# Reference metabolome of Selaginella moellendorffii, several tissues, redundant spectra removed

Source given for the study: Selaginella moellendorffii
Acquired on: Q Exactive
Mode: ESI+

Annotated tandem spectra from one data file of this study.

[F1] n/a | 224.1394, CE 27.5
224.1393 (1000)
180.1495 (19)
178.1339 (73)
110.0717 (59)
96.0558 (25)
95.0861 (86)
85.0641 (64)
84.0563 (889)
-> Ion C11H18N3O2+, likely [M+H]+ of C11H17N3O2; structure open.
Peak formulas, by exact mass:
  84.0563 = C3H6N3+
  85.0641 = C5H9O+
  95.0861 = C7H11+
  110.0717 = C5H8N3+
  178.1339 = C10H16N3+ (loss of CH2O2)
  224.1393 = precursor
Structure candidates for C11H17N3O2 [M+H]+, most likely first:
  0.13 CC(C)=CC1CC(C(=O)O)C2CNC(=N)N12
  0.12 CC(C)=CC1CC(C2CN=C(N)N2)C(=O)O1
  0.09 CC(C)=CCCC(C(=O)O)n1cnc(N)c1 (in silico)
  0.66 something else

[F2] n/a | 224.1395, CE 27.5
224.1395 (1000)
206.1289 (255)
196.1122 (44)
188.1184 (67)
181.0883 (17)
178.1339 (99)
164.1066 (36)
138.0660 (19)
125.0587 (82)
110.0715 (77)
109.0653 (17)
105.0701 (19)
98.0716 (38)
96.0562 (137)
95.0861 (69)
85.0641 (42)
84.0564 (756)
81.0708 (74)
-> Ion C11H18N3O2+, likely [M+H]+ of C11H17N3O2; structure open.
Peak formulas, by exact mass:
  81.0708 = C6H9+
  84.0564 = C3H6N3+
  85.0641 = C5H9O+
  95.0861 = C7H11+
  96.0562 = C4H6N3+
  98.0716 = C4H8N3+
  110.0715 = C5H8N3+
  125.0587 = C5H7N3O+•
  164.1066 = C10H14NO+ (loss of CH4N2O)
  178.1339 = C10H16N3+ (loss of CH2O2)
  188.1184 = C11H14N3+ (loss of 2 H2O)
  206.1289 = C11H16N3O+ (loss of H2O)
  224.1395 = precursor
Structure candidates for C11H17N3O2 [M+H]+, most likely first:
  0.13 CC(C)=CC1CC(C(=O)O)C2CNC(=N)N12
  0.12 CC(C)=CC1CC(C2CN=C(N)N2)C(=O)O1
  0.09 CC(C)=CCCC(C(=O)O)n1cnc(N)c1 (in silico)
  0.66 something else

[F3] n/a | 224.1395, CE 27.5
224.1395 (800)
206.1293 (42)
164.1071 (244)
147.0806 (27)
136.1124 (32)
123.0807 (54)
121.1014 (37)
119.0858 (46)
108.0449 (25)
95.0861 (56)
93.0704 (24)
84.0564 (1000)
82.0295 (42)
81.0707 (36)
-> Ion C11H18N3O2+, likely [M+H]+ of C11H17N3O2; structure open.
Peak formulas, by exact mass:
  82.0295 = C4H4NO+
  84.0564 = C3H6N3+
  95.0861 = C7H11+
  119.0858 = C9H11+
  123.0807 = C8H11O+
  164.1071 = C10H14NO+ (loss of CH4N2O)
  206.1293 = C11H16N3O+ (loss of H2O)
  224.1395 = precursor
Structure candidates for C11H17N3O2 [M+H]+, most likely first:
  0.18 CC(C)=CC1CC(C(=O)O)C2CNC(=N)N12
  0.04 CC(C)=CC1CC(C2CN=C(N)N2)C(=O)O1
  0.78 something else

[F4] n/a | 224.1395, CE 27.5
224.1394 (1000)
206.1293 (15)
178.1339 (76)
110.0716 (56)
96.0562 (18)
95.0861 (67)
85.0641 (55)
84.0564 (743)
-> Ion C11H18N3O2+, likely [M+H]+ of C11H17N3O2; structure open.
Peak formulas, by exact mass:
  84.0564 = C3H6N3+
  85.0641 = C5H9O+
  95.0861 = C7H11+
  110.0716 = C5H8N3+
  178.1339 = C10H16N3+ (loss of CH2O2)
  224.1394 = precursor
Structure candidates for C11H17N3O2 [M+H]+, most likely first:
  0.13 CC(C)=CC1CC(C(=O)O)C2CNC(=N)N12
  0.12 CC(C)=CC1CC(C2CN=C(N)N2)C(=O)O1
  0.09 CC(C)=CCCC(C(=O)O)n1cnc(N)c1 (in silico)
  0.66 something else

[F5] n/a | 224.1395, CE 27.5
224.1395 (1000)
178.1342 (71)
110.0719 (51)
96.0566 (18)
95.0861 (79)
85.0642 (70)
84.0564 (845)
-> Ion C11H18N3O2+, likely [M+H]+ of C11H17N3O2; structure open.
Peak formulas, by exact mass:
  84.0564 = C3H6N3+
  85.0642 = C5H9O+
  95.0861 = C7H11+
  110.0719 = C5H8N3+
  178.1342 = C10H16N3+ (loss of CH2O2)
  224.1395 = precursor
Structure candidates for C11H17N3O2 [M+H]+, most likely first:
  0.13 CC(C)=CC1CC(C(=O)O)C2CNC(=N)N12
  0.12 CC(C)=CC1CC(C2CN=C(N)N2)C(=O)O1
  0.09 CC(C)=CCCC(C(=O)O)n1cnc(N)c1 (in silico)
  0.66 something else

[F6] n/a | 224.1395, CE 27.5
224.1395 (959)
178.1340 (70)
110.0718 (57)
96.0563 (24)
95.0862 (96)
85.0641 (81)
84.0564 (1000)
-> Ion C11H18N3O2+, likely [M+H]+ of C11H17N3O2; structure open.
Peak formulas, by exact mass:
  84.0564 = C3H6N3+
  85.0641 = C5H9O+
  95.0862 = C7H11+
  110.0718 = C5H8N3+
  178.1340 = C10H16N3+ (loss of CH2O2)
  224.1395 = precursor
Structure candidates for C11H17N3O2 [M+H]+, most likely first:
  0.13 CC(C)=CC1CC(C(=O)O)C2CNC(=N)N12
  0.12 CC(C)=CC1CC(C2CN=C(N)N2)C(=O)O1
  0.09 CC(C)=CCCC(C(=O)O)n1cnc(N)c1 (in silico)
  0.66 something else

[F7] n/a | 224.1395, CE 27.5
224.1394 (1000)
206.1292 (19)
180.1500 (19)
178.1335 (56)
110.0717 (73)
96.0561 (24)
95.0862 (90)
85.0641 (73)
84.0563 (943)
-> Ion C11H18N3O2+, likely [M+H]+ of C11H17N3O2; structure open.
Peak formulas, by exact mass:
  84.0563 = C3H6N3+
  85.0641 = C5H9O+
  95.0862 = C7H11+
  110.0717 = C5H8N3+
  178.1335 = C10H16N3+ (loss of CH2O2)
  224.1394 = precursor
Structure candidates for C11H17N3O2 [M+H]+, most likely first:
  0.13 CC(C)=CC1CC(C(=O)O)C2CNC(=N)N12
  0.12 CC(C)=CC1CC(C2CN=C(N)N2)C(=O)O1
  0.09 CC(C)=CCCC(C(=O)O)n1cnc(N)c1 (in silico)
  0.66 something else

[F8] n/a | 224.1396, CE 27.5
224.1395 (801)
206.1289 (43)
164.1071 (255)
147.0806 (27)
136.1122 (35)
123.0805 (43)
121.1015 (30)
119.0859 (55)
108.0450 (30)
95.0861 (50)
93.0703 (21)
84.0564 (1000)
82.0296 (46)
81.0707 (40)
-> Ion C11H18N3O2+, likely [M+H]+ of C11H17N3O2; structure open.
Peak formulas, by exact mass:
  81.0707 = C6H9+
  82.0296 = C4H4NO+
  84.0564 = C3H6N3+
  95.0861 = C7H11+
  119.0859 = C9H11+
  123.0805 = C8H11O+
  164.1071 = C10H14NO+ (loss of CH4N2O)
  206.1289 = C11H16N3O+ (loss of H2O)
  224.1395 = precursor
Structure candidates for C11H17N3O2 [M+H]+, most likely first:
  0.18 CC(C)=CC1CC(C(=O)O)C2CNC(=N)N12
  0.04 CC(C)=CC1CC(C2CN=C(N)N2)C(=O)O1
  0.78 something else

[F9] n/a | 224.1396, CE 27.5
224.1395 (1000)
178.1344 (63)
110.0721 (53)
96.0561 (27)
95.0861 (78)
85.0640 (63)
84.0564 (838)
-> Ion C11H18N3O2+, likely [M+H]+ of C11H17N3O2; structure open.
Peak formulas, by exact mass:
  84.0564 = C3H6N3+
  95.0861 = C7H11+
  110.0721 = C5H8N3+
  178.1344 = C10H16N3+ (loss of CH2O2)
  224.1395 = precursor
Structure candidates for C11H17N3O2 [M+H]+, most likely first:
  0.13 CC(C)=CC1CC(C(=O)O)C2CNC(=N)N12
  0.12 CC(C)=CC1CC(C2CN=C(N)N2)C(=O)O1
  0.09 CC(C)=CCCC(C(=O)O)n1cnc(N)c1 (in silico)
  0.66 something else

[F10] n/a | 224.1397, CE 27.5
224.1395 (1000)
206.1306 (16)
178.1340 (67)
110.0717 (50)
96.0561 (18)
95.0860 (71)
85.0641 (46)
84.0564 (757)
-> Ion C11H18N3O2+, likely [M+H]+ of C11H17N3O2; structure open.
Peak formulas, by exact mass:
  84.0564 = C3H6N3+
  85.0641 = C5H9O+
  95.0860 = C7H11+
  110.0717 = C5H8N3+
  178.1340 = C10H16N3+ (loss of CH2O2)
  224.1395 = precursor
Structure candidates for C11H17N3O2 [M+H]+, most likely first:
  0.13 CC(C)=CC1CC(C(=O)O)C2CNC(=N)N12
  0.12 CC(C)=CC1CC(C2CN=C(N)N2)C(=O)O1
  0.09 CC(C)=CCCC(C(=O)O)n1cnc(N)c1 (in silico)
  0.66 something else

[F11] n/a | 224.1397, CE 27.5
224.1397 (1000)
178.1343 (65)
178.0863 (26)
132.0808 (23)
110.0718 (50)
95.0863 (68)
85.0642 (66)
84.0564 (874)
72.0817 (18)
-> Ion C11H18N3O2+, likely [M+H]+ of C11H17N3O2; structure open.
Peak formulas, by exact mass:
  84.0564 = C3H6N3+
  85.0642 = C5H9O+
  95.0863 = C7H11+
  110.0718 = C5H8N3+
  178.1343 = C10H16N3+ (loss of CH2O2)
  224.1397 = precursor
Structure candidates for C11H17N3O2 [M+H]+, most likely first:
  0.13 CC(C)=CC1CC(C(=O)O)C2CNC(=N)N12
  0.12 CC(C)=CC1CC(C2CN=C(N)N2)C(=O)O1
  0.09 CC(C)=CCCC(C(=O)O)n1cnc(N)c1 (in silico)
  0.66 something else

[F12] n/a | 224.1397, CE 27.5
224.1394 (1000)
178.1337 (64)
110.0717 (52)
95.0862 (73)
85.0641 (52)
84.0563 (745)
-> Ion C11H18N3O2+, likely [M+H]+ of C11H17N3O2; structure open.
Peak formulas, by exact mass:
  84.0563 = C3H6N3+
  85.0641 = C5H9O+
  95.0862 = C7H11+
  110.0717 = C5H8N3+
  178.1337 = C10H16N3+ (loss of CH2O2)
  224.1394 = precursor
Structure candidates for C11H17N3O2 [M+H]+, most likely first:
  0.13 CC(C)=CC1CC(C(=O)O)C2CNC(=N)N12
  0.12 CC(C)=CC1CC(C2CN=C(N)N2)C(=O)O1
  0.09 CC(C)=CCCC(C(=O)O)n1cnc(N)c1 (in silico)
  0.66 something else

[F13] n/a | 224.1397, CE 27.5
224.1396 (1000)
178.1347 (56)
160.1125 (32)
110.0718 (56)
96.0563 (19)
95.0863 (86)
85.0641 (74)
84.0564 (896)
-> Ion C11H18N3O2+, likely [M+H]+ of C11H17N3O2; structure open.
Peak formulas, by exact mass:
  84.0564 = C3H6N3+
  85.0641 = C5H9O+
  95.0863 = C7H11+
  110.0718 = C5H8N3+
  178.1347 = C10H16N3+ (loss of CH2O2)
  224.1396 = precursor
Structure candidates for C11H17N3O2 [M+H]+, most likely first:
  0.13 CC(C)=CC1CC(C(=O)O)C2CNC(=N)N12
  0.12 CC(C)=CC1CC(C2CN=C(N)N2)C(=O)O1
  0.09 CC(C)=CCCC(C(=O)O)n1cnc(N)c1 (in silico)
  0.66 something else

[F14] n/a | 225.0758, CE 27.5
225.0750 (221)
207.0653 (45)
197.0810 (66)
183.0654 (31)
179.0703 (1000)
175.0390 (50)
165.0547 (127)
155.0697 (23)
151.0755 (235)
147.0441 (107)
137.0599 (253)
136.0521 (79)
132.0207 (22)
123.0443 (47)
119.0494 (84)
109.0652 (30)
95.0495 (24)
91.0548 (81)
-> Ion C11H13O5+, likely [M+H]+ of C11H12O5; structure open.
Peak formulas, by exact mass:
  91.0548 = C7H7+
  119.0494 = C8H7O+
  123.0443 = C7H7O2+
  137.0599 = C8H9O2+ (loss of C3H4O3)
  147.0441 = C9H7O2+ (loss of C2H6O3)
  151.0755 = C9H11O2+ (loss of C2H2O3)
  165.0547 = C9H9O3+ (loss of C2H4O2)
  175.0390 = C10H7O3+ (loss of CH6O2)
  179.0703 = C10H11O3+ (loss of CH2O2)
  197.0810 = C10H13O4+ (loss of CO)
  207.0653 = C11H11O4+ (loss of H2O)
  225.0750 = precursor

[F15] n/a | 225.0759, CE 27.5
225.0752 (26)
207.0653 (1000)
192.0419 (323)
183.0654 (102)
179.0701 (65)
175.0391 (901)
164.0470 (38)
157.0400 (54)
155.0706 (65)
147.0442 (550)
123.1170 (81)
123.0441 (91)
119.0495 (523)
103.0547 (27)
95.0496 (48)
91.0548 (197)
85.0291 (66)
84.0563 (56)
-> Level 2: Sinapic acid | C11H12O5 | [M+H]+ | COc1cc(C=CC(=O)O)cc(OC)c1O. Belongs to Phenylpropanoids and polyketides > Cinnamic acids and derivatives.
Peak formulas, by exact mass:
  91.0548 = C7H7+ benzyl/tropylium
  95.0496 = C6H7O+
  103.0547 = C8H7+
  119.0495 = C8H7O+
  123.0441 = C7H7O2+
  147.0442 = C9H7O2+ coumaroyl acylium
  175.0391 = C10H7O3+ (loss of CH6O2)
  179.0701 = C10H11O3+ (loss of CH2O2)
  183.0654 = C9H11O4+ (loss of C2H2O)
  192.0419 = C10H8O4+•
  207.0653 = C11H11O4+ (loss of H2O)
  225.0752 = precursor

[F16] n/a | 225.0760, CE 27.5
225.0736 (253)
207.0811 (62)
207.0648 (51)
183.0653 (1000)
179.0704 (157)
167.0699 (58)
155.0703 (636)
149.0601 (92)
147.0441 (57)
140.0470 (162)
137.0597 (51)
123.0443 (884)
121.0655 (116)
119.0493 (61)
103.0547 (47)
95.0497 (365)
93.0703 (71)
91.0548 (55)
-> Ion C11H13O5+, likely [M+H]+ of C11H12O5; structure open.
Peak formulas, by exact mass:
  91.0548 = C7H7+
  93.0703 = C7H9+
  95.0497 = C6H7O+
  103.0547 = C8H7+
  119.0493 = C8H7O+
  121.0655 = C8H9O+
  123.0443 = C7H7O2+
  137.0597 = C8H9O2+ (loss of C3H4O3)
  140.0470 = C7H8O3+•
  147.0441 = C9H7O2+ (loss of C2H6O3)
  149.0601 = C9H9O2+ (loss of C2H4O3)
  155.0703 = C8H11O3+ (loss of C3H2O2)
  167.0699 = C9H11O3+ (loss of C2H2O2)
  179.0704 = C10H11O3+ (loss of CH2O2)
  183.0653 = C9H11O4+ (loss of C2H2O)
  207.0648 = C11H11O4+ (loss of H2O)
  225.0736 = precursor
Structure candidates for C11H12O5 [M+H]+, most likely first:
  0.45 COc1cc(C=O)cc(OC)c1OC(C)=O
  0.55 something else

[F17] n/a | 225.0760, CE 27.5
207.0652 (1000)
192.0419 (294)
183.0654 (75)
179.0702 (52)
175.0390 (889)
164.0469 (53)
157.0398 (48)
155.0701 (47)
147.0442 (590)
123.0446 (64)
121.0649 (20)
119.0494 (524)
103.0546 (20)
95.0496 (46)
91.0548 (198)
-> Neutral formula C11H12O5 ([M+H]+); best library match Sinapic acid, SMILES COc1cc(C=CC(=O)O)cc(OC)c1O. Belongs to Phenylpropanoids and polyketides / Cinnamic acids and derivatives.
Peak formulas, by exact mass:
  91.0548 = C7H7+ benzyl/tropylium
  95.0496 = C6H7O+
  103.0546 = C8H7+
  119.0494 = C8H7O+
  123.0446 = C7H7O2+
  147.0442 = C9H7O2+ coumaroyl acylium
  175.0390 = C10H7O3+ (loss of CH6O2)
  179.0702 = C10H11O3+ (loss of CH2O2)
  183.0654 = C9H11O4+ (loss of C2H2O)
  192.0419 = C10H8O4+•
  207.0652 = C11H11O4+ (loss of H2O)

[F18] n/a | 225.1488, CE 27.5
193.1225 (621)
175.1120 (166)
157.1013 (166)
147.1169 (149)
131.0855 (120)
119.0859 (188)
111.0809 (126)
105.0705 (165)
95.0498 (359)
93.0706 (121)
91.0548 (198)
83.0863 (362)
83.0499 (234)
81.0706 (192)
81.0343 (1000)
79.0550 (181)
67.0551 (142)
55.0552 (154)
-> Ion C13H21O3+, likely [M+H]+ of C13H20O3; structure open.
Peak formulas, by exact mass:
  55.0552 = C4H7+
  67.0551 = C5H7+
  79.0550 = C6H7+
  81.0343 = C5H5O+
  81.0706 = C6H9+
  83.0499 = C5H7O+
  83.0863 = C6H11+
  91.0548 = C7H7+
  93.0706 = C7H9+
  95.0498 = C6H7O+
  105.0705 = C8H9+
  111.0809 = C7H11O+
  119.0859 = C9H11+
  131.0855 = C10H11+ (loss of C3H10O3)
  147.1169 = C11H15+ (loss of C2H6O3)
  157.1013 = C12H13+ (loss of CH8O3)
  175.1120 = C12H15O+ (loss of CH6O2)
  193.1225 = C12H17O2+ (loss of CH4O)
Structure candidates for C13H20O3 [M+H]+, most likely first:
  0.35 methyl 8-(furan-2-yl)octanoate, COC(=O)CCCCCCCc1ccco1
  0.65 something else

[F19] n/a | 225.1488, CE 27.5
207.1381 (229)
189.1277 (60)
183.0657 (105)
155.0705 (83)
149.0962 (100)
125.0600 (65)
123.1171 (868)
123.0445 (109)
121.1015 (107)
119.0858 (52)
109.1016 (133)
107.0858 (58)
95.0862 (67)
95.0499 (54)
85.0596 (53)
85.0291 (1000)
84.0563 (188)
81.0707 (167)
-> Composition C13H21O3+; not identified further.
Peak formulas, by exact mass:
  81.0707 = C6H9+
  85.0291 = C4H5O2+
  95.0499 = C6H7O+
  95.0862 = C7H11+
  107.0858 = C8H11+
  109.1016 = C8H13+
  119.0858 = C9H11+
  121.1015 = C9H13+
  123.0445 = C7H7O2+
  123.1171 = C9H15+
  125.0600 = C7H9O2+
  149.0962 = C10H13O+ (loss of C3H8O2)
  155.0705 = C8H11O3+ (loss of C5H10)
  189.1277 = C13H17O+ (loss of 2 H2O)
  207.1381 = C13H19O2+ (loss of H2O)

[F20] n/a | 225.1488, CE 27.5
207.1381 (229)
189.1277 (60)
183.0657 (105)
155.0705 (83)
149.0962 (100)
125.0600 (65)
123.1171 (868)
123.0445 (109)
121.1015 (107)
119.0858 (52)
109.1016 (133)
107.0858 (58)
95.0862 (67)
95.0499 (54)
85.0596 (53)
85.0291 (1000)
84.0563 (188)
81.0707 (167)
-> Composition C13H21O3+; not identified further.
Peak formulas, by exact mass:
  81.0707 = C6H9+
  85.0291 = C4H5O2+
  95.0499 = C6H7O+
  95.0862 = C7H11+
  107.0858 = C8H11+
  109.1016 = C8H13+
  119.0858 = C9H11+
  121.1015 = C9H13+
  123.0445 = C7H7O2+
  123.1171 = C9H15+
  125.0600 = C7H9O2+
  149.0962 = C10H13O+ (loss of C3H8O2)
  155.0705 = C8H11O3+ (loss of C5H10)
  189.1277 = C13H17O+ (loss of 2 H2O)
  207.1381 = C13H19O2+ (loss of H2O)

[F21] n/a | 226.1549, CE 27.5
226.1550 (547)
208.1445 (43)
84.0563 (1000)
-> Ion C11H20N3O2+, likely [M+H]+ of C11H19N3O2; structure open.
Peak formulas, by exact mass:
  84.0563 = C3H6N3+
  208.1445 = C11H18N3O+ (loss of H2O)
  226.1550 = precursor

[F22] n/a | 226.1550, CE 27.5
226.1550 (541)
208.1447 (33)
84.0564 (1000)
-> Ion C11H20N3O2+, likely [M+H]+ of C11H19N3O2; structure open.
Peak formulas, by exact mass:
  84.0564 = C3H6N3+
  226.1550 = precursor

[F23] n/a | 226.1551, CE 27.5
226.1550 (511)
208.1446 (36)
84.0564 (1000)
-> Ion C11H20N3O2+, likely [M+H]+ of C11H19N3O2; structure open.
Peak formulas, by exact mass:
  84.0564 = C3H6N3+
  226.1550 = precursor

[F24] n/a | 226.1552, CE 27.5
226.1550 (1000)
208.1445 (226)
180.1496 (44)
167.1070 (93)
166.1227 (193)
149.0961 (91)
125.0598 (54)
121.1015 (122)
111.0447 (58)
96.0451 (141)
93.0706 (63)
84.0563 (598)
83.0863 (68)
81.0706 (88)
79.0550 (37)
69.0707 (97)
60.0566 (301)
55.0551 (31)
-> Ion C11H20N3O2+, likely [M+H]+ of C11H19N3O2; structure open.
Peak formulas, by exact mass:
  55.0551 = C4H7+
  69.0707 = C5H9+
  79.0550 = C6H7+
  81.0706 = C6H9+
  83.0863 = C6H11+
  84.0563 = C3H6N3+
  93.0706 = C7H9+
  96.0451 = C5H6NO+
  111.0447 = C6H7O2+
  121.1015 = C9H13+
  125.0598 = C7H9O2+
  149.0961 = C10H13O+ (loss of CH7N3O)
  166.1227 = C10H16NO+ (loss of CH4N2O)
  167.1070 = C10H15O2+ (loss of CH5N3)
  180.1496 = C10H18N3+ (loss of CH2O2)
  208.1445 = C11H18N3O+ (loss of H2O)
  226.1550 = precursor
Structure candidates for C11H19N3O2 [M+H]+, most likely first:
  0.17 CC(C)=CCCC(C(=O)O)C1CNC(N)=N1
  0.09 CC(C)=CCCC(=CCN=C(N)N)C(=O)O (in silico)
  0.04 CC1CCCC(C2CNC(N)=N2)C(=O)OC1
  0.70 something else

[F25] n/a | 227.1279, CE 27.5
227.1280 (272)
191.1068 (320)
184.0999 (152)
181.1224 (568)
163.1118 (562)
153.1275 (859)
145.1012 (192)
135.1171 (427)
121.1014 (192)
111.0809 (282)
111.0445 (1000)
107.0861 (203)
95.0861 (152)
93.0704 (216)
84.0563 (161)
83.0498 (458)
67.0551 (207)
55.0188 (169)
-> Ion C12H19O4+, likely [M+H]+ of C12H18O4; structure open.
Peak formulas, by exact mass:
  55.0188 = C3H3O+
  67.0551 = C5H7+
  83.0498 = C5H7O+
  93.0704 = C7H9+
  95.0861 = C7H11+
  107.0861 = C8H11+
  111.0445 = C6H7O2+
  111.0809 = C7H11O+
  121.1014 = C9H13+
  135.1171 = C10H15+ (loss of C2H4O4)
  145.1012 = C11H13+ (loss of CH6O4)
  153.1275 = C10H17O+ (loss of C2H2O3)
  163.1118 = C11H15O+ (loss of CH2O2 + H2O)
  181.1224 = C11H17O2+ (loss of CH2O2)
  191.1068 = C12H15O2+ (loss of 2 H2O)
  227.1280 = precursor

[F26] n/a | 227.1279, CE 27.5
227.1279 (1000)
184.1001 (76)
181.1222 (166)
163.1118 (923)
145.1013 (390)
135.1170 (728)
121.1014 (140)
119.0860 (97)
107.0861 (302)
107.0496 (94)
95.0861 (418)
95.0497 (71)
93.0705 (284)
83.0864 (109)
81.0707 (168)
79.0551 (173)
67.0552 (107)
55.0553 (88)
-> Ion C12H19O4+, likely [M+H]+ of C12H18O4; structure open.
Peak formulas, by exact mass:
  55.0553 = C4H7+
  67.0552 = C5H7+
  79.0551 = C6H7+
  81.0707 = C6H9+
  83.0864 = C6H11+
  93.0705 = C7H9+
  95.0497 = C6H7O+
  95.0861 = C7H11+
  107.0496 = C7H7O+
  107.0861 = C8H11+
  119.0860 = C9H11+
  121.1014 = C9H13+
  135.1170 = C10H15+ (loss of C2H4O4)
  145.1013 = C11H13+ (loss of CH6O4)
  163.1118 = C11H15O+ (loss of CH2O2 + H2O)
  181.1222 = C11H17O2+ (loss of CH2O2)
  227.1279 = precursor

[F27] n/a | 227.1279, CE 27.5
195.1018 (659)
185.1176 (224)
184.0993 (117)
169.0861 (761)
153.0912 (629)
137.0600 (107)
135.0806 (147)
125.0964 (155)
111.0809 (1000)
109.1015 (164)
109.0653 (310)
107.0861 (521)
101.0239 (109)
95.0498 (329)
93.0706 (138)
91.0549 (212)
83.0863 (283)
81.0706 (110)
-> Ion C12H19O4+, likely [M+H]+ of C12H18O4; structure open. Likely class: Keto acids and derivatives.
Peak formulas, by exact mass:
  81.0706 = C6H9+
  83.0863 = C6H11+
  91.0549 = C7H7+
  93.0706 = C7H9+
  95.0498 = C6H7O+
  101.0239 = C4H5O3+
  107.0861 = C8H11+
  109.0653 = C7H9O+
  109.1015 = C8H13+
  111.0809 = C7H11O+
  125.0964 = C8H13O+
  135.0806 = C9H11O+ (loss of C3H8O3)
  137.0600 = C8H9O2+ (loss of C4H10O2)
  153.0912 = C9H13O2+ (loss of C3H6O2)
  169.0861 = C9H13O3+ (loss of C3H6O)
  185.1176 = C10H17O3+ (loss of C2H2O)
  195.1018 = C11H15O3+ (loss of CH4O)

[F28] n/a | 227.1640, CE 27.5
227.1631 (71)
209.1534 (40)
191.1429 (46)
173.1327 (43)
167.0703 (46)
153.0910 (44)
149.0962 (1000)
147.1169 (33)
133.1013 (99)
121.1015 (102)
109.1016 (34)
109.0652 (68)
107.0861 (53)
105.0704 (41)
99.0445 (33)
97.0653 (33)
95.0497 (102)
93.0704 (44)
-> Composition C13H23O3+; not identified further.
Peak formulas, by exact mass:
  93.0704 = C7H9+
  95.0497 = C6H7O+
  105.0704 = C8H9+
  107.0861 = C8H11+
  109.0652 = C7H9O+
  121.1015 = C9H13+
  133.1013 = C10H13+ (loss of C3H10O3)
  149.0962 = C10H13O+ (loss of C3H10O2)
  153.0910 = C9H13O2+ (loss of C4H10O)
  173.1327 = C13H17+ (loss of 3 H2O)
  191.1429 = C13H19O+ (loss of 2 H2O)
  209.1534 = C13H21O2+ (loss of H2O)
  227.1631 = precursor

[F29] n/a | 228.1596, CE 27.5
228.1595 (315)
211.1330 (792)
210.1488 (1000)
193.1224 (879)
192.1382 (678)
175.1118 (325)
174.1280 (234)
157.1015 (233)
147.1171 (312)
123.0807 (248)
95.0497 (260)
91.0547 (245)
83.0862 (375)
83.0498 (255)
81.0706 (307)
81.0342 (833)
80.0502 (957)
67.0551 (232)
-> Composition C12H22NO3+; not identified further.
Peak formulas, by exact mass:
  67.0551 = C5H7+
  81.0342 = C5H5O+
  81.0706 = C6H9+
  83.0498 = C5H7O+
  83.0862 = C6H11+
  91.0547 = C7H7+
  95.0497 = C6H7O+
  123.0807 = C8H11O+
  147.1171 = C11H15+ (loss of CH7NO3)
  157.1015 = C12H13+ (loss of H9NO3)
  174.1280 = C12H16N+ (loss of 3 H2O)
  175.1118 = C12H15O+ (loss of 2 H2O + NH3)
  192.1382 = C12H18NO+ (loss of 2 H2O)
  193.1224 = C12H17O2+ (loss of H2O + NH3)
  210.1488 = C12H20NO2+ (loss of H2O)
  211.1330 = C12H19O3+ (loss of NH3)
  228.1595 = precursor
